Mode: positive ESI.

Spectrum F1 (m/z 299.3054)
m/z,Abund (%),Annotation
282.279,100,C18H36NO+ (NH3 lost)
283.282,23,
299.305,9,precursor
83.086,6,C6H11+
95.086,5,C7H11+
81.071,5,
282.249,5,
97.103,5,
109.103,4,
255.178,4,
What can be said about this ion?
Ion formula C18H39N2O+; adduct and structure open. This ion alone may not settle the call. Estimated probability 0.96. RT 5.2 min.

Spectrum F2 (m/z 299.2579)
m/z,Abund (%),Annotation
97.102,100,C7H13+
81.070,98,C6H9+
83.086,95,C6H11+
95.086,92,C7H11+
299.258,69,precursor
109.101,68,C8H13+ (C10H22O3 lost)
141.127,65,C9H17O+ (C9H18O2 lost)
123.117,53,C9H15+ (C9H20O3 lost)
111.117,49,C8H15+ (C10H20O3 lost)
245.226,44,C18H29+ (3 H2O lost)
What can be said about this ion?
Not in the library, but it fragments like FA 18:2 offset by +18.0106 = +H2O. Ion formula C18H35O3+. Most simply water added: a hydrated form, or a less dehydrated ion of the same compound, position undetermined. The formula is firmer than the structure. RT 5.5 min.

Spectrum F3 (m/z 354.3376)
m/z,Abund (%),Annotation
97.102,100,C7H13+
83.086,84,C6H11+
310.310,82,C20H40NO+ (C2H4O lost)
95.086,74,C7H11+
81.070,62,C6H9+
308.900,61,
111.117,56,C8H15+
109.101,41,C8H13+
354.337,38,precursor
338.340,31,
Which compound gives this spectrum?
C22H44NO2+ fits the precursor and fragments; [M+H]+ of C22H43NO2. Structure not assigned. RT 5.7 min.

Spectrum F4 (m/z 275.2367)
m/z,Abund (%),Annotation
275.237,100,precursor
165.127,23,C11H17O+ (C8H14 lost)
123.081,10,C8H11O+ (C11H20 lost)
95.086,5,C7H11+ (C12H20O lost)
257.226,5,C19H29+ (H2O lost)
201.164,4,C15H21+ (C4H10O lost)
109.101,3,C8H13+ (C11H18O lost)
81.071,3,C6H9+ (C13H22O lost)
166.131,3,
137.096,3,C9H13O+ (C10H18 lost)
What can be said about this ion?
Ion C19H31O+, likely [M+H]+ of C19H30O; structure open. Estimated probability 0.97. RT 5.8 min.
Candidates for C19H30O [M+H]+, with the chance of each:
  CC1(C)CCCC2(C)C1CCC1CC3CC12CCC3=O: 0.11
  CC1=CC(=O)C2CCC3C(C)(C)CCCC3(C)C2CC1: 0.04
  none of these: 0.85

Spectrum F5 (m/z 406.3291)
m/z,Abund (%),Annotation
406.329,100,precursor
360.323,75,C22H43NNaO+ (CH2O2 lost)
361.327,26,
81.019,12,
250.177,12,C13H25NNaO2+ (C10H20O lost)
94.027,4,C3H5NNaO+
221.175,4,
266.172,3,C13H25NNaO3+ (C10H20 lost)
151.098,3,
206.152,2,
Annotation?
Ion C23H45NNaO3+, likely [M+Na]+ of C23H45NO3; structure open. This ion alone may not settle the call. Estimated probability 0.91. RT 5.8 min.

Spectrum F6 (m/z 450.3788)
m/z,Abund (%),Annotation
89.060,100,
195.123,65,C8H19O5+
133.086,45,
405.357,42,C23H49O5+ (CH3NO lost)
85.103,25,
406.369,17,
151.099,15,C9H13NO+•
85.077,8,
107.072,7,
365.220,7,
Annotation?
Ion C24H52NO6+, likely [M+NH4]+ of C24H48O6; structure open. Estimated probability 0.94. RT 6.0 min.

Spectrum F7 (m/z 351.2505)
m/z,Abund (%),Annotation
351.250,100,precursor
305.245,31,C18H34NaO2+ (CH2O2 lost)
95.087,29,
109.102,22,C8H13+
83.086,21,C6H11+
312.326,20,
81.071,19,C6H9+
97.102,19,C7H13+
123.119,13,
111.118,10,C8H15+
Annotation?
Ion formula C19H36NaO4+; adduct and structure open. This ion alone may not settle the call. Estimated probability 0.95. RT 6.1 min.

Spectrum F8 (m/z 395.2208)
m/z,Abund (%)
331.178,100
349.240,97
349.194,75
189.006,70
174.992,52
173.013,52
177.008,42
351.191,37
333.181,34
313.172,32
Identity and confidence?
Unknown. RT 6.9 min.

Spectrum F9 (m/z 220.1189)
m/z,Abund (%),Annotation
112.087,100,C5H10N3+ (C5H4N2O lost)
179.093,93,C8H11N4O+ (C2H3N lost)
137.082,81,C6H9N4+ (C4H5NO lost)
110.072,73,C5H8N3+ (C5H6N2O lost)
136.087,54,C7H10N3+ (C3H4N2O lost)
178.111,52,
111.092,40,C6H11N2+ (C4H3N3O lost)
138.104,37,
161.084,35,
177.114,34,
What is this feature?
Best ion formula, uncertain: C10H14N5O+. Estimated probability 0.69. RT 7.2 min.

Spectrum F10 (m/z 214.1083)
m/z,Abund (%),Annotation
174.090,100,C9H10N4+•
173.082,88,C9H9N4+ (C2H3N lost)
214.108,41,precursor
132.056,29,C7H6N3+ (C4H6N2 lost)
133.065,23,
134.071,23,C7H8N3+ (C4H4N2 lost)
175.098,23,C9H11N4+ (C2HN lost)
188.107,16,C10H12N4+•
192.022,16,
174.078,14,C8H8N5+ (C3H4 lost)
Best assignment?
Ion formula C11H12N5+; adduct and structure open. Estimated probability 0.96. RT 7.5 min.

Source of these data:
Listed for the study as a whole: Homo sapiens, environmental samples
MS platform: Orbitrap (Q-Exactive)
Preparation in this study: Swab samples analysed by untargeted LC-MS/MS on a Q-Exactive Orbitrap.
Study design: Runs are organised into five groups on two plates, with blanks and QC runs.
Material: swab
Repository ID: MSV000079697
